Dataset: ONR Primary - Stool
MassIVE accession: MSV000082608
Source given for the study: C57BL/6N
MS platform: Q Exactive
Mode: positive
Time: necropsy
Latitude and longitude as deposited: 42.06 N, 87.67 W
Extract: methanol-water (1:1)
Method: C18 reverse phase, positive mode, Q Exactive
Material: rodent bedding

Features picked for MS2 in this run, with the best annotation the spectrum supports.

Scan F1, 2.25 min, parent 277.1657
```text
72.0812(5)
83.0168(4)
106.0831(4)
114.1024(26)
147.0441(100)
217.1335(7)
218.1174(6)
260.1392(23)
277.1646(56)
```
[M+H]+ of C14H20N4O2. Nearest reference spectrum Coumaroyl agmatine, Oc1ccc(C=CC(=O)NCCCCN=C(N)N)cc1; the fit is partial, so an isomer is as likely.
Peaks: 72.0812 = C4H10N+ | 114.1024 = C5H12N3+ | 147.0441 = C9H7O2+ | 217.1335 = C13H17N2O+ (loss of CH4N2O) | 218.1174 = C13H16NO2+ (loss of CH5N3) | 260.1392 = C14H18N3O2+ (loss of NH3) | 277.1646 = C14H21N4O2+ precursor

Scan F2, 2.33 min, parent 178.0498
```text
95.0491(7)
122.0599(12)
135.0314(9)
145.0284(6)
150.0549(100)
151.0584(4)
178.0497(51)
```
Ion formula C9H8NO3+; adduct and structure open.
Peaks: 95.0491 = C6H7O+ (loss of C3HNO2) | 122.0599 = C7H8NO+ (loss of C2O2) | 150.0549 = C8H8NO2+ (loss of CO) | 178.0497 = C9H8NO3+ precursor

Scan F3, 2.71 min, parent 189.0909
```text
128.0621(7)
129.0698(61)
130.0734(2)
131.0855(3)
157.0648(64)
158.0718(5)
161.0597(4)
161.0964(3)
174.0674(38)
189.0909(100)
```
Ion formula C12H13O2+; adduct and structure open.
Peaks: 128.0621 = C10H8+• | 129.0698 = C10H9+ (loss of C2H4O2) | 131.0855 = C10H11+ (loss of C2H2O2) | 157.0648 = C11H9O+ (loss of CH4O) | 161.0597 = C10H9O2+ (loss of C2H4) | 161.0964 = C11H13O+ (loss of CO) | 174.0674 = C11H10O2+• | 189.0909 = C12H13O2+ precursor

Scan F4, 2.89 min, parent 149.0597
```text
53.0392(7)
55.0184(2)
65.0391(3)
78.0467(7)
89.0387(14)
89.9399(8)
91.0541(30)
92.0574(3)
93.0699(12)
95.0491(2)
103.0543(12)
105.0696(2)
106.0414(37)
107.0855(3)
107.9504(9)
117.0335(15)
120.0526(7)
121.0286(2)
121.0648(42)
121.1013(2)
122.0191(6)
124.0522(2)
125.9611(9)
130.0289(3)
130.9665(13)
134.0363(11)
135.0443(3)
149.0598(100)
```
Ion formula C9H9O2+; adduct and structure open.
Peaks: 53.0392 = C4H5+ (loss of C5H4O2) | 55.0184 = C3H3O+ (loss of C6H6O) | 65.0391 = C5H5+ (loss of C4H4O2) | 78.0467 = C6H6+• | 89.0387 = C7H5+ (loss of C2H4O2) | 91.0541 = C7H7+ (loss of C2H2O2) | 93.0699 = C7H9+ (loss of C2O2) | 95.0491 = C6H7O+ (loss of C3H2O) | 103.0543 = C8H7+ (loss of CH2O2) | 105.0696 = C8H9+ (loss of CO2) | 106.0414 = C7H6O+• | 117.0335 = C8H5O+ (loss of CH4O) | 121.0286 = C7H5O2+ (loss of C2H4) | 121.0648 = C8H9O+ (loss of CO) | 134.0363 = C8H6O2+• | 135.0443 = C8H7O2+ (loss of CH2) | 149.0598 = C9H9O2+ precursor

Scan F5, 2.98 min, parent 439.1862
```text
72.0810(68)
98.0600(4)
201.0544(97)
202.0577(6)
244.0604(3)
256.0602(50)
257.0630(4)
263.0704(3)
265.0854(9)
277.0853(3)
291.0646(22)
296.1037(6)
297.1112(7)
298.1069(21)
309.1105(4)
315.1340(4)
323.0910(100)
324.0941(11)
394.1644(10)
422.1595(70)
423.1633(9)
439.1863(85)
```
Tentative composition C24H27N2O6+.
Peaks: 72.0810 = C4H10N+ | 98.0600 = C5H8NO+ | 201.0544 = C12H9O3+ | 256.0602 = C14H10NO4+ | 265.0854 = C17H13O3+ | 291.0646 = C18H11O4+ | 297.1112 = C18H17O4+ | 298.1069 = C17H16NO4+ | 323.0910 = C19H15O5+ | 394.1644 = C23H24NO5+ (loss of CH3NO) | 422.1595 = C24H24NO6+ (loss of NH3) | 439.1863 = C24H27N2O6+ precursor

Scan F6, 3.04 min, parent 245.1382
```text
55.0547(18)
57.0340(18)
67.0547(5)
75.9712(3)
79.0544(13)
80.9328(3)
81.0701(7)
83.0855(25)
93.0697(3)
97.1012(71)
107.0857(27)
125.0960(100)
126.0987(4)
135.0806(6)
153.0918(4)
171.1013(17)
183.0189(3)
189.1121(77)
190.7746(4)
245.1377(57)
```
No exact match. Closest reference: Diethyl 2-methyl-3-oxosuccinate, CCOC(=O)C(=O)C(C)C(=O)OCC ([M+H]+ 203.0914), shifted by +42.0470 (+C3H6). Likely C12H20O5, observed as [M+H]+. The link is tentative.
Peaks: 55.0547 = C4H7+ | 57.0340 = C3H5O+ | 67.0547 = C5H7+ | 79.0544 = C6H7+ | 81.0701 = C6H9+ | 83.0855 = C6H11+ | 93.0697 = C7H9+ | 97.1012 = C7H13+ | 107.0857 = C8H11+ | 125.0960 = C8H13O+ | 135.0806 = C9H11O+ | 153.0918 = C9H13O2+ (loss of C3H8O3) | 171.1013 = C9H15O3+ (loss of C3H6O2) | 189.1121 = C9H17O4+ (loss of C3H4O) | 245.1377 = C12H21O5+ precursor

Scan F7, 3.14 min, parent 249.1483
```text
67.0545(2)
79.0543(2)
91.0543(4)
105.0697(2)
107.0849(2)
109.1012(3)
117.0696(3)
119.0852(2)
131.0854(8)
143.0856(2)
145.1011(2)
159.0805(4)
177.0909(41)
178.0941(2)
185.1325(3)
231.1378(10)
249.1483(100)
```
Ion formula C15H21O3+; adduct and structure open.
Peaks: 67.0545 = C5H7+ | 79.0543 = C6H7+ | 91.0543 = C7H7+ | 105.0697 = C8H9+ | 107.0849 = C8H11+ | 109.1012 = C8H13+ | 117.0696 = C9H9+ | 119.0852 = C9H11+ | 131.0854 = C10H11+ | 143.0856 = C11H11+ | 145.1011 = C11H13+ | 159.0805 = C11H11O+ (loss of C4H10O2) | 177.0909 = C11H13O2+ (loss of C4H8O) | 185.1325 = C14H17+ (loss of CH2O2 + H2O) | 231.1378 = C15H19O2+ (loss of H2O) | 249.1483 = C15H21O3+ precursor

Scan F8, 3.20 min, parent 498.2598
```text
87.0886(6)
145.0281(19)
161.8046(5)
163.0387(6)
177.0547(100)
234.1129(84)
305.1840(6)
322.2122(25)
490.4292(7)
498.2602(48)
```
[M+H]+, C27H35N3O6, COc1cc(C=CC(=O)NCCCCNCCCNC(=O)C=Cc2ccc(O)c(OC)c2)ccc1O, Di-feruloyl-spermidine [level 2].
Peaks: 145.0281 = C9H5O2+ | 177.0547 = C10H9O3+ feruloyl acylium | 234.1129 = C13H16NO3+ (piece *CCCNC(=O)C=Cc1ccc(O)c(OC)c1) | 322.2122 = C17H28N3O3+ | 498.2602 = C27H36N3O6+ precursor

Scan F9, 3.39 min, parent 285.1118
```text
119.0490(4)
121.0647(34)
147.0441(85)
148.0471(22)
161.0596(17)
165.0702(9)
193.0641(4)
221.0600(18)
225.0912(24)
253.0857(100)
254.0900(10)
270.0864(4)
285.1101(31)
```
Ion formula C17H17O4+; adduct and structure open.
Peaks: 119.0490 = C8H7O+ | 121.0647 = C8H9O+ | 147.0441 = C9H7O2+ | 161.0596 = C10H9O2+ | 165.0702 = C13H9+ | 193.0641 = C14H9O+ (loss of C3H8O3) | 221.0600 = C15H9O2+ (loss of C2H8O2) | 225.0912 = C15H13O2+ (loss of C2H4O2) | 253.0857 = C16H13O3+ (loss of CH4O) | 285.1101 = C17H17O4+ precursor
Possible structures for C17H18O5 [M+H-H2O]+ (probability): guaiacyl chalcone, COc1cc(C=CC(O)c2ccc(O)c(OC)c2)ccc1O, p=44% | not listed, p=56%

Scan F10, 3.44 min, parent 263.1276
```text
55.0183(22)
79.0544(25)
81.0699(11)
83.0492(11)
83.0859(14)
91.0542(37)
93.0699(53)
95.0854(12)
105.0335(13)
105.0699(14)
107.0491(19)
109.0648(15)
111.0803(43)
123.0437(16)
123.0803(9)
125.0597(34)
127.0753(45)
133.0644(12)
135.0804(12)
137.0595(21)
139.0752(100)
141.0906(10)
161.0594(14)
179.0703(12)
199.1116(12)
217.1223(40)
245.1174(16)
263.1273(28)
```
Ion formula C15H19O4+; adduct and structure open.
Peaks: 55.0183 = C3H3O+ | 79.0544 = C6H7+ | 81.0699 = C6H9+ | 83.0492 = C5H7O+ | 83.0859 = C6H11+ | 91.0542 = C7H7+ | 93.0699 = C7H9+ | 95.0854 = C7H11+ | 105.0335 = C7H5O+ | 105.0699 = C8H9+ | 107.0491 = C7H7O+ | 109.0648 = C7H9O+ | 111.0803 = C7H11O+ | 123.0437 = C7H7O2+ | 123.0803 = C8H11O+ | 125.0597 = C7H9O2+ | 127.0753 = C7H11O2+ | 133.0644 = C9H9O+ | 135.0804 = C9H11O+ | 137.0595 = C8H9O2+ | 139.0752 = C8H11O2+ | 141.0906 = C8H13O2+ | 161.0594 = C10H9O2+ | 179.0703 = C10H11O3+ (loss of C5H8O) | 199.1116 = C14H15O+ (loss of CH2O2 + H2O) | 217.1223 = C14H17O2+ (loss of CH2O2) | 245.1174 = C15H17O3+ (loss of H2O) | 263.1273 = C15H19O4+ precursor

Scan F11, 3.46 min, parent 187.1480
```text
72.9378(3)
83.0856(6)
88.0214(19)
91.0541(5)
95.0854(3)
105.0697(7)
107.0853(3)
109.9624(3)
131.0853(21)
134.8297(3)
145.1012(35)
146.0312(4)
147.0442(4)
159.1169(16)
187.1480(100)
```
Ion formula C14H19+; adduct and structure open.
Peaks: 83.0856 = C6H11+ | 91.0541 = C7H7+ (loss of C7H12) | 95.0854 = C7H11+ (loss of C7H8) | 105.0697 = C8H9+ (loss of C6H10) | 107.0853 = C8H11+ (loss of C6H8) | 131.0853 = C10H11+ (loss of C4H8) | 145.1012 = C11H13+ (loss of C3H6) | 159.1169 = C12H15+ (loss of C2H4) | 187.1480 = C14H19+ precursor

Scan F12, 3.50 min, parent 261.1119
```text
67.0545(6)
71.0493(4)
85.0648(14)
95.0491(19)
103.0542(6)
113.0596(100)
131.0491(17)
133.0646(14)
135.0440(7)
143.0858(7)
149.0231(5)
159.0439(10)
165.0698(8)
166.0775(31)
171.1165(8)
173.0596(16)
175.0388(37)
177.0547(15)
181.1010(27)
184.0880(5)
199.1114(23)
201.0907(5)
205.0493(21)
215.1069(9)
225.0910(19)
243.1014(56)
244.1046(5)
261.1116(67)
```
Ion formula C15H17O4+; adduct and structure open.
Peaks: 67.0545 = C5H7+ | 71.0493 = C4H7O+ | 85.0648 = C5H9O+ | 95.0491 = C6H7O+ | 103.0542 = C8H7+ | 113.0596 = C6H9O2+ | 131.0491 = C9H7O+ | 133.0646 = C9H9O+ | 135.0440 = C8H7O2+ | 143.0858 = C11H11+ | 149.0231 = C8H5O3+ | 159.0439 = C10H7O2+ | 165.0698 = C13H9+ (loss of C2H8O4) | 166.0775 = C13H10+• | 171.1165 = C13H15+ (loss of C2H2O4) | 173.0596 = C11H9O2+ (loss of C4H8O2) | 175.0388 = C10H7O3+ (loss of C5H10O) | 177.0547 = C10H9O3+ (loss of C5H8O) | 181.1010 = C14H13+ (loss of CH4O4) | 199.1114 = C14H15O+ (loss of CH2O3) | 201.0907 = C13H13O2+ (loss of C2H4O2) | 205.0493 = C11H9O4+ (loss of C4H8) | 215.1069 = C14H15O2+ (loss of CH2O2) | 225.0910 = C15H13O2+ (loss of 2 H2O) | 243.1014 = C15H15O3+ (loss of H2O) | 261.1116 = C15H17O4+ precursor

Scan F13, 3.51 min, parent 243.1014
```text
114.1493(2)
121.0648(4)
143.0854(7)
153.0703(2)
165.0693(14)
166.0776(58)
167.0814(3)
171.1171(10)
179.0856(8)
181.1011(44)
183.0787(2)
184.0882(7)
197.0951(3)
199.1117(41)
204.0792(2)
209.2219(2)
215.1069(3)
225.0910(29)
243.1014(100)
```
Ion formula C15H15O3+; adduct and structure open.
Peaks: 121.0648 = C8H9O+ | 143.0854 = C11H11+ | 153.0703 = C12H9+ (loss of C3H6O3) | 165.0693 = C13H9+ (loss of C2H6O3) | 166.0776 = C13H10+• | 171.1171 = C13H15+ (loss of C2O3) | 179.0856 = C14H11+ (loss of CH2O2 + H2O) | 181.1011 = C14H13+ (loss of CH2O3) | 184.0882 = C13H12O+• | 197.0951 = C14H13O+ (loss of CH2O2) | 199.1117 = C14H15O+ (loss of CO2) | 215.1069 = C14H15O2+ (loss of CO) | 225.0910 = C15H13O2+ (loss of H2O) | 243.1014 = C15H15O3+ precursor

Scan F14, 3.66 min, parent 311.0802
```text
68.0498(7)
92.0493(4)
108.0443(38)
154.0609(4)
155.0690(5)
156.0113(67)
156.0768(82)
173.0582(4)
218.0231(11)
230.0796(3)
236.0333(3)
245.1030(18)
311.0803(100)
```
Putatively Sulfadimethoxine (C12H14N4O4S, [M+H]+): COc1cc(NS(=O)(=O)c2ccc(N)cc2)nc(OC)n1 Could also be Sulfadoxine (COc1ncnc(NS(=O)(=O)c2ccc(N)cc2)c1OC).
Peaks: 92.0493 = C6H6N+ | 108.0443 = C6H6NO+ | 154.0609 = C6H8N3O2+ | 156.0113 = C6H6NO2S+ | 156.0768 = C6H10N3O2+ | 218.0231 = C6H8N3O4S+ (loss of C6H7N) | 245.1030 = C12H13N4O2+ (loss of H2O2S) | 311.0803 = C12H15N4O4S+ precursor

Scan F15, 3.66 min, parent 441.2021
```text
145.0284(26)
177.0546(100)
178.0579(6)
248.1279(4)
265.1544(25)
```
C24H28N2O6, seen as [M+H]+. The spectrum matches Diferuloyl putrescine, COc1cc(C=CC(=O)NCCCCNC(=O)C=Cc2ccc(O)c(OC)c2)ccc1O (MSI level 2).
Peaks: 145.0284 = C9H5O2+ | 177.0546 = C10H9O3+ feruloyl acylium | 248.1279 = C14H18NO3+ (piece *CCCCNC(=O)C=Cc1ccc(O)c(OC)c1) | 265.1544 = C14H21N2O3+ (piece *NCCCCNC(=O)C=Cc1ccc(O)c(OC)c1)

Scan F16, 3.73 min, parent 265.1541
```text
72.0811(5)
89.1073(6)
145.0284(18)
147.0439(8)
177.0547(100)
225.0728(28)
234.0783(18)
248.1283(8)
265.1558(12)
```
C14H20N2O3, [M+H]+: Feruloylputrescine or an isomer (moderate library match). COc1cc(C=CC(=O)NCCCCN)ccc1O.
Peaks: 72.0811 = C4H10N+ | 89.1073 = C4H13N2+ | 145.0284 = C9H5O2+ | 177.0547 = C10H9O3+ (loss of C4H12N2) | 248.1283 = C14H18NO3+ (loss of NH3) | 265.1558 = C14H21N2O3+ precursor

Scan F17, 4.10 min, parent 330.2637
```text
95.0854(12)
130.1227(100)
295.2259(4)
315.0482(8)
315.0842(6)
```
Ion formula C18H36NO4+; adduct and structure open.
Peaks: 95.0854 = C7H11+ | 130.1227 = C7H16NO+ | 295.2259 = C18H31O3+ (loss of H2O + NH3)

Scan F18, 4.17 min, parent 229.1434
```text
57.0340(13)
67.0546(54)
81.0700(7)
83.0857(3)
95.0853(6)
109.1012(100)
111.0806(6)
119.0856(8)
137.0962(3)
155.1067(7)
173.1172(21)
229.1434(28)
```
Likely formula C12H20O4 ([M+H]+, ion C12H21O4+).
Peaks: 57.0340 = C3H5O+ | 67.0546 = C5H7+ | 81.0700 = C6H9+ | 95.0853 = C7H11+ | 109.1012 = C8H13+ | 111.0806 = C7H11O+ | 119.0856 = C9H11+ | 155.1067 = C9H15O2+ (loss of C3H6O2) | 173.1172 = C9H17O3+ (loss of C3H4O) | 229.1434 = C12H21O4+ precursor

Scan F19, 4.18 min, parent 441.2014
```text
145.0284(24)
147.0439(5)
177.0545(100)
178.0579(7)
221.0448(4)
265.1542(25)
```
C24H28N2O6, [M+H]+: Diferuloyl putrescine or an isomer (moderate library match). COc1cc(C=CC(=O)NCCCCNC(=O)C=Cc2ccc(O)c(OC)c2)ccc1O.
Peaks: 145.0284 = C9H5O2+ | 177.0545 = C10H9O3+ | 265.1542 = C14H21N2O3+

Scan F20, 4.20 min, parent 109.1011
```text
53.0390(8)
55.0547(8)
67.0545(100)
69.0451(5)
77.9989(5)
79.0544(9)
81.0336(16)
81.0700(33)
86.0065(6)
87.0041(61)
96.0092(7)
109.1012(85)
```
Ion formula C8H13+; adduct and structure open.
Peaks: 53.0390 = C4H5+ (loss of C4H8) | 55.0547 = C4H7+ (loss of C4H6) | 67.0545 = C5H7+ (loss of C3H6) | 79.0544 = C6H7+ (loss of C2H6) | 81.0700 = C6H9+ (loss of C2H4) | 109.1012 = C8H13+ precursor

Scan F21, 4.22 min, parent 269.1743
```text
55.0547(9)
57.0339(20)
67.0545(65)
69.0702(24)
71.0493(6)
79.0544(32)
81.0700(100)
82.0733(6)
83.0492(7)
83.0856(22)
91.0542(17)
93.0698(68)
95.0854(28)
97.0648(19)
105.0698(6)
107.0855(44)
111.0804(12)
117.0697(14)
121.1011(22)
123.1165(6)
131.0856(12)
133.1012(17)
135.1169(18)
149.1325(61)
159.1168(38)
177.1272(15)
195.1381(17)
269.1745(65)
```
Ion formula C15H25O4+; adduct and structure open.
Peaks: 55.0547 = C4H7+ | 57.0339 = C3H5O+ | 67.0545 = C5H7+ | 69.0702 = C5H9+ | 71.0493 = C4H7O+ | 79.0544 = C6H7+ | 81.0700 = C6H9+ | 83.0492 = C5H7O+ | 83.0856 = C6H11+ | 91.0542 = C7H7+ | 93.0698 = C7H9+ | 95.0854 = C7H11+ | 97.0648 = C6H9O+ | 105.0698 = C8H9+ | 107.0855 = C8H11+ | 111.0804 = C7H11O+ | 117.0697 = C9H9+ | 121.1011 = C9H13+ | 123.1165 = C9H15+ | 131.0856 = C10H11+ | 133.1012 = C10H13+ | 135.1169 = C10H15+ | 149.1325 = C11H17+ | 159.1168 = C12H15+ | 177.1272 = C12H17O+ (loss of C3H8O3) | 195.1381 = C12H19O2+ (loss of C3H6O2) | 269.1745 = C15H25O4+ precursor

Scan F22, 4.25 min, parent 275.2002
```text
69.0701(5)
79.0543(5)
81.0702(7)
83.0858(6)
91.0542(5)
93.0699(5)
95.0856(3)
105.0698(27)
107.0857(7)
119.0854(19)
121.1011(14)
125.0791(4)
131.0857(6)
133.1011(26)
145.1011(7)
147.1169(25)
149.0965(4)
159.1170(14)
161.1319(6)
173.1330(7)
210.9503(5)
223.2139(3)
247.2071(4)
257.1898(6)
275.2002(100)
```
Ion formula C18H27O2+; adduct and structure open. Class: Fatty Acyls.
Peaks: 69.0701 = C5H9+ | 79.0543 = C6H7+ | 81.0702 = C6H9+ | 83.0858 = C6H11+ | 91.0542 = C7H7+ | 93.0699 = C7H9+ | 95.0856 = C7H11+ | 105.0698 = C8H9+ | 107.0857 = C8H11+ | 119.0854 = C9H11+ | 121.1011 = C9H13+ | 131.0857 = C10H11+ | 133.1011 = C10H13+ | 145.1011 = C11H13+ | 147.1169 = C11H15+ | 149.0965 = C10H13O+ | 159.1170 = C12H15+ | 161.1319 = C12H17+ | 173.1330 = C13H17+ | 257.1898 = C18H25O+ (loss of H2O) | 275.2002 = C18H27O2+ precursor
